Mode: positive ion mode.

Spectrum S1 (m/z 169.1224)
169.1223|25(C10H17O2+ precursor) 151.1118|38(C10H15O+ (loss of H2O)) 147.0252|45 128.0195|31 125.0963|41(C8H13O+ (loss of C2H4O))
123.1171|56(C9H15+ (loss of CH2O2)) 123.0807|38(C8H11O+ (loss of C2H6O)) 111.0809|38(C7H11O+ (loss of C3H6O)) 109.1016|64(C8H13+ (loss of C2H4O2)) 109.0652|79(C7H9O+ (loss of C3H8O))
107.0859|100(C8H11+ (loss of C2H6O2)) 99.0445|35(C5H7O2+ (loss of C5H10)) 95.0861|88(C7H11+ (loss of C3H6O2)) 93.0704|50(C7H9+ (loss of C3H8O2)) 83.0861|33(C6H11+ (loss of C4H6O2))
81.0705|74(C6H9+ (loss of C4H8O2)) 71.0499|27(C4H7O+ (loss of C6H10O)) 69.0706|30(C5H9+)
Call: C10H17O2+; most likely C10H16O2 as [M+H]+. No structure assigned. Eluted at 0.1 min.
Possible structures for C10H16O2 [M+H]+ (probability): diosphenol, CC1=C(O)C(=O)C(C(C)C)CC1, p=10%; Geranic acid, CC(C)=CCCC(C)=CC(=O)O, p=5%; Massoia lactone, CCCCCC1CC=CC(=O)O1, p=4%; other, p=81%

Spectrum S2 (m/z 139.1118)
139.1118|78(C9H15O+ precursor) 123.0807|24(C8H11O+ (loss of CH4)) 121.1014|27(C9H13+ (loss of H2O)) 121.0286|20 116.9723|26
116.9664|60 112.9670|24 112.0872|25 112.0761|19 111.9687|20
97.0653|41(C6H9O+ (loss of C3H6)) 95.0860|100(C7H11+ (loss of C2H4O)) 93.0704|39(C7H9+ (loss of C2H6O)) 81.0705|29(C6H9+ (loss of C3H6O)) 79.0219|21
74.0971|93 69.0706|22(C5H9+ (loss of C4H6O)) 67.0550|24(C5H7+ (loss of C4H8O))
Call: The ion is C9H15O+. Eluted at 0.2 min.
Possible structures for C9H14O [M+H]+ (probability): CC(C)C1C=CC(=O)CC1, p=24%; CC1(C)C2CCC(=O)C1C2, p=9%; 2-pentylfuran, CCCCCc1ccco1, p=5%; other, p=62%

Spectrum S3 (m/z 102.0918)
102.0918|100(C5H12NO+ precursor) 88.0237|2 86.0243|3 85.0654|6(C5H9O+ (loss of NH3)) 84.9603|5
84.0814|10(C5H10N+ (loss of H2O)) 83.0498|4 79.0185|4 75.0560|2 74.0971|14(C4H12N+ (loss of CO))
74.0607|12(C3H8NO+ (loss of C2H4)) 61.0404|14 60.0452|19(C2H6NO+ (loss of C3H6)) 59.0499|4(C3H7O+ (loss of C2H5N)) 58.0659|8(C3H8N+ (loss of C2H4O))
57.0707|23(C4H9+ (loss of CH3NO)) 56.9656|7 55.0551|10(C4H7+ (loss of CH5NO))
Call: The ion is C5H12NO+. Eluted at 0.2 min.

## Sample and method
MS platform: Q Exactive
Study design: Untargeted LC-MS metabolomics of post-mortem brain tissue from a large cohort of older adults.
Run type: blank
Dataset: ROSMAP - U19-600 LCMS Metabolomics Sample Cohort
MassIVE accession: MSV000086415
